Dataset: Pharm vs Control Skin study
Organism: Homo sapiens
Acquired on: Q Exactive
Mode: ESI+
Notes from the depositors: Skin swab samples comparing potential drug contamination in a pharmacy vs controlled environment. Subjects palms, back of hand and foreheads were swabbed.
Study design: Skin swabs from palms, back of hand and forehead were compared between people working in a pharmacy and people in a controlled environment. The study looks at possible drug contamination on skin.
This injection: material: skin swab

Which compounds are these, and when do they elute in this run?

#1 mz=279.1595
149.024:100[C8H5O3+] 123.117:4[C9H15+] 121.101:4[C9H13+] 109.101:12[C8H13+] 107.085:3 95.086:29[C7H11+] 93.070:4[C7H9+] 81.070:22[C6H9+] 71.086:5 69.070:4[C5H9+] 67.055:11[C5H7+] 57.070:10
Call: [M+H]+ of C16H22O4. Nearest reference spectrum Dibutyl phthalate, CCCCOC(=O)c1ccccc1C(=O)OCCCC; the fit is partial, so an isomer is as likely. Retention time: 5.65 min.

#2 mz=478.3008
443.264:43[C23H39O8+ (H2O + NH3 lost)] 273.171:53[C14H25O5+] 245.138:78[C12H21O5+] 227.128:85[C12H19O4+] 217.144:35[C11H21O4+] 189.112:54[C9H17O4+] 171.102:25[C9H15O3+] 153.092:20 135.081:22[C9H11O+] 125.096:100[C8H13O+] 107.086:25[C8H11+] 97.101:49[C7H13+] 83.086:16[C6H11+] 55.055:19[C4H7+]
Call: C23H44NO9+; most likely C23H40O9 as [M+NH4]+. No structure assigned. Confidence 0.99. Retention time: 4.67 min.
Possible structures for C23H40O9 [M+NH4]+ (probability): CCOC(=O)CCCCCCCC(=O)OCC(O)COC(=O)CCCCCCCC(=O)O (in silico) 8%; CCOC(=O)CCCCCCCC(=O)OCC(CO)OC(=O)CCCCCCCC(=O)O (in silico) 6%; CCOC(=O)CCCCCCCC(=O)OC(CO)COC(=O)CCCCCCCC(=O)O (in silico) 3%; something else 83%

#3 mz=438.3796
421.352:18 271.264:4 239.150:18[C10H23O6+] 227.201:37[C14H27O2+] 215.889:4 195.123:4[C8H19O5+] 177.113:6 133.086:50 97.101:4 89.060:100 85.101:17[C6H13+] 83.086:6[C6H11+] 71.086:29[C5H11+] 57.070:23[C4H9+]
Call: C23H52NO6+; most likely C23H48O6 as [M+NH4]+. No structure assigned. Confidence 0.97. Retention time: 5.62 min.
Possible structures for C23H48O6 [M+NH4]+ (probability): 2-[2-[2-[2-(2-tridecoxyethoxy)ethoxy]ethoxy]ethoxy]ethanol, CCCCCCCCCCCCCOCCOCCOCCOCCOCCO 30%; something else 70%

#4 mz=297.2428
279.232:53[C18H31O2+ (H2O lost)] 169.123:100[C10H17O2+] 135.117:15[C10H15+] 127.112:16[C8H15O+] 123.117:26[C9H15+] 121.101:13[C9H13+] 109.101:46[C8H13+] 107.086:10[C8H11+] 95.086:65[C7H11+] 93.070:11[C7H9+] 81.070:59[C6H9+] 69.070:10[C5H9+] 67.055:40[C5H7+] 57.070:31[C4H9+]
Call: The ion is C18H33O3+. Confidence 1.00. Retention time: 5.69 min.

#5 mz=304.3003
304.300:100[precursor] 212.238:26[C14H30N+ (C7H8 lost)] 91.054:51[C7H7+] 58.066:18[C3H8N+]
Call: [M]+ of C21H38N: Benzododecinium, CCCCCCCCCCCC[N+](C)(C)Cc1ccccc1, or an isomer much like it. Confidence 0.97. Retention time: 5.31 min.
Possible structures for C21H38N [M]+ (probability): Benzododecinium, CCCCCCCCCCCC[N+](C)(C)Cc1ccccc1 97%; something else 3%

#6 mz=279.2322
279.230:23[precursor] 173.133:13 151.112:9[C10H15O+] 137.133:18[C10H17+] 135.117:13[C10H15+] 131.086:8[C10H11+] 123.117:21[C9H15+] 121.101:12[C9H13+] 109.102:40[C8H13+] 95.086:96[C7H11+] 93.070:18[C7H9+] 81.070:100[C6H9+] 69.070:9[C5H9+] 67.055:60[C5H7+]
Call: The ion is C18H31O2+. Confidence 1.00. Retention time: 5.33 min.

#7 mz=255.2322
219.211:72[C16H27+ (2 H2O lost)] 149.133:51 135.117:67[C10H15+] 121.101:54[C9H13+] 107.086:49[C8H11+] 97.101:100[C7H13+] 97.065:50[C6H9O+] 95.086:67[C7H11+] 93.070:49[C7H9+] 83.086:83[C6H11+] 81.070:78[C6H9+] 71.086:73[C5H11+] 69.070:79[C5H9+] 57.070:83[C4H9+]
Call: The ion is C16H31O2+. Confidence 1.00. Retention time: 5.13 min.

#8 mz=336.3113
319.285:18[C18H39O4+ (NH3 lost)] 151.097:60[C6H15O4+] 133.086:27 107.070:6[C4H11O3+] 89.060:100 85.101:17[C6H13+] 71.086:22[C5H11+] 57.070:26[C4H9+]
Call: [M+NH4]+ of C18H38O4: Triethylene Glycol Monododecyl Ether, CCCCCCCCCCCCOCCOCCOCCO, or an isomer much like it. Confidence 0.93. Retention time: 5.19 min.
Possible structures for C18H38O4 [M+NH4]+ (probability): Triethylene Glycol Monododecyl Ether, CCCCCCCCCCCCOCCOCCOCCO 35%; 2-[2-[2-(10-methylundecoxy)ethoxy]ethoxy]ethanol, CC(C)CCCCCCCCCOCCOCCOCCO 6%; 2-[2-[2-(3-methylundecoxy)ethoxy]ethoxy]ethanol, CCCCCCCCC(C)CCOCCOCCOCCO 5%; 2-[2-[2-(9-methylundecoxy)ethoxy]ethoxy]ethanol, CCC(C)CCCCCCCCOCCOCCOCCO 4%; 2-[2-[2-(5-methylundecoxy)ethoxy]ethoxy]ethanol, CCCCCCC(C)CCCCOCCOCCOCCO 3%; something else 47%

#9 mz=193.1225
193.123:100[precursor] 175.149:7 161.060:7 147.117:7[C11H15+ (CH2O2 lost)] 135.117:7[C10H15+ (C2H2O2 lost)] 133.101:10[C10H13+ (C2H4O2 lost)] 133.065:7[C9H9O+ (C3H8O lost)] 119.086:7[C9H11+ (C3H6O2 lost)] 109.102:10[C8H13+ (C4H4O2 lost)] 105.070:7[C8H9+ (C4H8O2 lost)] 95.086:12[C7H11+ (C5H6O2 lost)] 93.070:8[C7H9+] 81.070:10[C6H9+] 81.034:7[C5H5O+]
Call: The ion is C12H17O2+. Confidence 1.00. Retention time: 5.22 min.

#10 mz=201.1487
201.148:49[precursor] 180.175:4 145.122:23[C8H17O2+ (C3H4O lost)] 127.112:31[C8H15O+ (C3H6O2 lost)] 109.101:23[C8H13+ (C3H8O3 lost)] 107.875:5 103.076:9[C5H11O2+ (C6H10O lost)] 97.064:7[C6H9O+] 95.086:10[C7H11+] 89.060:13 81.070:5[C6H9+] 67.055:18[C5H7+] 57.070:100[C4H9+] 57.034:25[C3H5O+]
Call: The ion is C11H21O3+. Confidence 1.00. Retention time: 4.93 min.

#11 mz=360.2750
355.146:6 342.266:6 227.129:6 172.943:10 151.112:7[C10H15O+] 137.096:5[C9H13O+] 133.101:9[C10H13+] 125.097:12[C8H13O+] 115.076:5[C6H11O2+] 109.101:7[C8H13+] 106.050:100[C3H8NO3+] 95.086:5[C7H11+] 88.039:17[C3H6NO2+] 60.045:45[C2H6NO+]
Call: C19H38NO5+; most likely C19H37NO5 as [M+H]+. No structure assigned. Confidence 0.96. Retention time: 4.90 min.
Possible structures for C19H37NO5 [M+H]+ (probability): O=C(CCCCCCCCCCCCCCCO)NC(CO)C(=O)O (in silico) 10%; 3-hydroxyhexadecanoyl serine, CCCCCCCCCCCCCC(O)CC(=O)NC(CO)C(=O)O (in silico) 4%; something else 86%

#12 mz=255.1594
227.128:100[C12H19O4+ (C2H4 lost)] 209.117:10[C12H17O3+ (C2H6O lost)] 181.122:13[C11H17O2+ (C3H6O2 lost)] 163.112:56[C11H15O+ (C3H8O3 lost)] 145.101:19[C11H13+] 135.117:38[C10H15+] 121.101:10[C9H13+] 119.086:6[C9H11+] 107.086:9[C8H11+] 107.049:4 95.086:16[C7H11+] 93.070:10[C7H9+] 81.070:6[C6H9+] 79.054:5[C6H7+]
Call: C14H23O4+; most likely C14H22O4 as [M+H]+. No structure assigned. Confidence 0.99. Retention time: 4.55 min.

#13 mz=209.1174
163.112:89[C11H15O+ (CH2O2 lost)] 149.060:22[C9H9O2+ (C3H8O lost)] 145.101:60[C11H13+ (CH2O2 + H2O lost)] 135.117:100[C10H15+ (C2H2O3 lost)] 125.096:23 123.080:21[C8H11O+ (C4H6O2 lost)] 121.101:39[C9H13+ (C3H4O3 lost)] 107.086:64[C8H11+] 95.086:91[C7H11+] 93.070:73[C7H9+] 83.086:31 81.070:41[C6H9+] 79.055:33[C6H7+] 67.055:23[C5H7+]
Call: Level 3: related to the [M+H]+ ion of Dihydroactinidiolide, CC1(C)CCCC2(C)OC(=O)C=C12, with +CO (+27.9949 Da). Likely C12H16O3, observed as [M+H]+. The formula is firmer than the structure. Retention time: 4.55 min.

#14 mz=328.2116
311.185:14[C17H27O5+ (NH3 lost)] 259.923:6 183.102:6[C10H15O3+] 149.858:5 111.081:7[C7H11O+] 99.044:100[C5H7O2+] 95.049:6[C6H7O+] 93.070:37[C7H9+] 91.054:7[C7H7+] 71.049:15[C4H7O+] 55.055:6[C4H7+] 51.940:4
Call: The ion is C17H30NO5+. Confidence 1.00. Retention time: 4.40 min.

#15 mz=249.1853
249.185:11[precursor] 211.758:5 179.107:100[C11H15O2+ (C5H10 lost)] 161.096:7[C11H13O+ (C5H12O lost)] 151.112:5[C10H15O+ (C6H10O lost)] 137.060:11[C8H9O2+] 133.101:7[C10H13+] 123.044:11[C7H7O2+] 109.101:5[C8H13+] 109.029:40[C6H5O2+] 105.070:6[C8H9+] 95.050:6[C6H7O+] 81.070:6[C6H9+] 71.086:15[C5H11+]
Call: The ion is C16H25O2+. Confidence 0.99. Retention time: 5.39 min.

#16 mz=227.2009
191.179:55[C14H23+ (2 H2O lost)] 151.148:79[C11H19+ (C3H8O2 lost)] 149.133:52[C11H17+ (C3H10O2 lost)] 135.117:47 125.096:41[C8H13O+] 123.117:37[C9H15+] 121.101:58[C9H13+] 109.101:100[C8H13+] 107.086:52[C8H11+] 97.101:31[C7H13+] 95.086:88[C7H11+] 83.086:29[C6H11+] 81.070:25[C6H9+] 69.070:68[C5H9+]
Call: C14H27O2+; most likely C14H26O2 as [M+H]+. No structure assigned. Confidence 0.94. Retention time: 4.75 min.

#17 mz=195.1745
195.175:48[precursor] 177.128:4 159.117:9 139.112:100[C9H15O+ (C4H8 lost)] 137.096:8[C9H13O+ (C4H10 lost)] 135.117:4 135.080:6 109.101:5[C8H13+ (C5H10O lost)] 107.086:5[C8H11+ (C5H12O lost)] 95.049:5[C6H7O+] 93.070:8[C7H9+] 81.070:6[C6H9+] 69.070:4[C5H9+] 57.070:24[C4H9+]
Call: The ion is C13H23O+. Confidence 1.00. Retention time: 5.16 min.

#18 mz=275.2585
213.938:5 110.137:5 107.070:64[C4H11O3+] 89.060:100 85.101:25[C6H13+] 71.086:38[C5H11+] 57.070:68[C4H9+]
Call: The ion is C16H35O3+. Confidence 1.00. Retention time: 5.12 min.

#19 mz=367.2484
275.201:100[C18H27O2+ (C3H8O3 lost)] 257.189:8 247.207:11[C17H27O+] 212.865:8 177.128:19[C12H17O+] 165.128:17[C11H17O+] 163.112:8[C11H15O+] 151.112:35[C10H15O+] 149.096:8[C10H13O+] 121.065:9[C8H9O+] 109.102:9[C8H13+] 95.086:10[C7H11+] 95.049:11[C6H7O+] 81.070:12[C6H9+]
Call: The ion is C21H35O5+. Confidence 1.00. Retention time: 5.66 min.

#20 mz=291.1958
291.196:23[precursor] 255.210:10 151.112:100[C10H15O+] 133.103:8 107.892:7 107.086:12[C8H11+] 93.070:8[C7H9+] 85.065:12[C5H9O+] 62.921:8
Call: The ion is C18H27O3+. Confidence 0.94. Retention time: 5.90 min.
Possible structures for C18H26O3 [M+H]+ (probability): CC12CCCC1=C1OC(=O)C3CC(O)CCC3(C)C1CC2 8%; 1-(6-oxaspiro[4.5]decan-9-yl)-3-phenoxypropan-1-ol, OC(CCOc1ccccc1)C1CCOC2(CCCC2)C1 6%; C#CC(OC(=O)C1C(C=C(C)C)C1(C)C)C(C)=CCCO (in silico) 5%; 8-[(4-methoxyphenyl)methoxy]-2,6-dimethylocta-2,6-dien-1-ol, COc1ccc(COCC=C(C)CCC=C(C)CO)cc1 3%; something else 78%

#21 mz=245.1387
245.138:70[precursor] 227.128:12[C12H19O4+ (H2O lost)] 189.112:61[C9H17O4+ (C3H4O lost)] 189.097:10 171.102:17[C9H15O3+ (C3H6O2 lost)] 125.096:100[C8H13O+] 107.086:21[C8H11+] 97.101:83[C7H13+] 93.070:10[C7H9+] 83.086:25[C6H11+] 79.055:11[C6H7+] 67.055:16[C5H7+] 57.034:18[C3H5O+] 55.055:18[C4H7+]
Call: The ion is C12H21O5+. Confidence 1.00. Retention time: 4.92 min.

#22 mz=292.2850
275.258:19[C16H35O3+ (NH3 lost)] 232.987:6 168.808:6 107.070:100[C4H11O3+] 89.060:78 85.101:15[C6H13+] 71.086:33[C5H11+] 57.071:38[C4H9+]
Call: The ion is C16H38NO3+. Confidence 0.99. Retention time: 5.15 min.
Possible structures for C16H34O3 [M+NH4]+ (probability): 2-(2-dodecoxyethoxy)ethanol, CCCCCCCCCCCCOCCOCCO 45%; 2-[2-(10-methylundecoxy)ethoxy]ethanol, CC(C)CCCCCCCCCOCCOCCO 4%; 2-[2-(9-methylundecoxy)ethoxy]ethanol, CCC(C)CCCCCCCCOCCOCCO 3%; something else 48%

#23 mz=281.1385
135.081:100[C9H11O+] 129.055:8[C6H9O3+] 119.086:10[C9H11+] 111.044:10[C6H7O2+] 107.086:45[C8H11+] 95.086:9[C7H11+] 93.070:8[C7H9+] 91.039:7[C3H7O3+] 85.029:10[C4H5O2+] 83.049:11[C5H7O+] 69.070:7[C5H9+] 69.034:40[C4H5O+] 61.029:10[C2H5O2+] 57.034:9[C3H5O+]
Call: The ion is C15H21O5+. Confidence 1.00. Retention time: 4.72 min.
Possible structures for C15H22O6 [M+H-H2O]+ (probability): Cc1ccc(C2OC(CO)C(O)C(C(O)CO)O2)cc1C 27%; Cc1ccc(C2OCC(O)C(C(O)C(O)CO)O2)cc1C 9%; Cc1ccc(C2OCC(O)C(C(O)C(O)CO)O2)c(C)c1 7%; something else 57%

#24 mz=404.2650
387.237:27[C20H35O7+ (NH3 lost)] 369.228:100[C20H33O6+ (H2O + NH3 lost)] 284.155:5 227.128:12[C12H19O4+] 189.113:61[C9H17O4+] 171.102:23[C9H15O3+] 153.091:12[C9H13O2+] 143.107:13[C8H15O2+] 125.096:43[C8H13O+] 107.086:12[C8H11+] 97.101:30[C7H13+] 83.086:7[C6H11+] 67.055:5[C5H7+] 55.055:12[C4H7+]
Call: C20H38NO7+; most likely C20H34O7 as [M+NH4]+. No structure assigned. Confidence 0.93. Retention time: 4.79 min.

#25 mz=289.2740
133.101:6 111.051:4 107.070:56[C4H11O3+] 95.085:8[C7H11+] 89.060:100 86.074:4 85.101:30[C6H13+] 81.070:5[C6H9+] 71.086:46[C5H11+] 57.070:48[C4H9+] 57.012:4
Call: C17H37O3+; most likely C17H36O3 as [M+H]+. No structure assigned. Confidence 0.98. Retention time: 5.42 min.
Possible structures for C17H36O3 [M+H]+ (probability): 2-(2-tridecoxyethoxy)ethanol, CCCCCCCCCCCCCOCCOCCO 27%; something else 73%

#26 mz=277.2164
277.217:37[precursor] 179.143:100[C12H19O+ (C6H10O lost)] 161.132:22[C12H17+] 135.117:67[C10H15+] 133.101:29[C10H13+] 121.101:47[C9H13+] 107.086:51[C8H11+] 99.081:34[C6H11O+] 95.086:38[C7H11+] 93.070:71[C7H9+] 81.070:52[C6H9+] 79.054:31[C6H7+] 71.086:57[C5H11+] 67.055:28[C5H7+]
Call: The ion is C18H29O2+. Confidence 1.00. Retention time: 5.46 min.

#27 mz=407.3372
407.336:4[precursor] 405.110:4 362.056:4 339.066:4 309.229:4 239.149:10[C10H23O6+] 133.086:40 89.060:100 87.044:3[C4H7O2+] 85.101:19[C6H13+] 71.086:23[C5H11+] 69.070:4[C5H9+] 57.070:27[C4H9+]
Call: Level 3: C22H46O6 | [M+H]+ | Laureth-5 or isomer | CCCCCCCCCCCCOCCOCCOCCOCCOCCO Branching and double-bond position are not determined by this spectrum. Retention time: 5.91 min.

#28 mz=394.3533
377.326:34[C21H45O5+ (NH3 lost)] 195.123:33[C8H19O5+] 177.112:8 151.097:5[C6H15O4+] 133.086:49 107.070:5[C4H11O3+] 89.060:100 85.101:17[C6H13+] 73.065:4[C4H9O+] 71.086:29[C5H11+] 69.070:4[C5H9+] 57.070:26[C4H9+]
Call: C21H48NO5+; most likely C21H44O5 as [M+NH4]+. No structure assigned. Confidence 0.99. Retention time: 5.58 min.
Possible structures for C21H44O5 [M+NH4]+ (probability): 2-[2-[2-(2-tridecoxyethoxy)ethoxy]ethoxy]ethanol, CCCCCCCCCCCCCOCCOCCOCCOCCO 30%; 2-[2-[2-[2-(11-methyldodecoxy)ethoxy]ethoxy]ethoxy]ethanol, CC(C)CCCCCCCCCCOCCOCCOCCOCCO 5%; something else 65%

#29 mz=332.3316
332.331:100[precursor] 240.269:25[C16H34N+ (C7H8 lost)] 189.899:2 179.125:2 150.116:2 149.060:5 119.085:3[C9H11+] 99.081:2 91.054:41[C7H7+] 62.081:2 58.066:16[C3H8N+] 51.003:1
Call: [M]+ of C23H42N: Benzyl-dimethyl-tetradecylammonium, CCCCCCCCCCCCCC[N+](C)(C)Cc1ccccc1, or an isomer much like it. Confidence 0.94. Retention time: 5.90 min.
Possible structures for C23H42N [M]+ (probability): Benzyl-dimethyl-tetradecylammonium, CCCCCCCCCCCCCC[N+](C)(C)Cc1ccccc1 94%; something else 6%

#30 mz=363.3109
363.311:4[precursor] 195.123:16[C8H19O5+] 177.111:4 151.097:4[C6H15O4+] 133.086:35 107.071:6[C4H11O3+] 89.060:100 85.101:17[C6H13+] 73.065:4[C4H9O+] 71.086:26[C5H11+] 57.070:27[C4H9+]
Call: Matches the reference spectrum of 3,6,9,12-Tetraoxatetracosan-1-ol. Formula C20H42O5, ion [M+H]+, structure CCCCCCCCCCCCOCCOCCOCCOCCO. Chain isomers are possible. Retention time: 5.93 min.

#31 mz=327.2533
309.244:8 287.847:9 281.212:100[C17H29O3+ (C2H6O lost)] 263.201:50[C17H27O2+ (C2H8O2 lost)] 151.112:19[C10H15O+] 109.101:7[C8H13+] 107.086:9[C8H11+] 99.081:10[C6H11O+] 97.065:7[C6H9O+] 95.086:14[C7H11+] 83.086:13[C6H11+] 81.070:15[C6H9+] 71.086:18[C5H11+] 67.055:8[C5H7+]
Call: C19H35O4+; most likely C19H34O4 as [M+H]+. No structure assigned. Confidence 0.89. Retention time: 5.76 min.
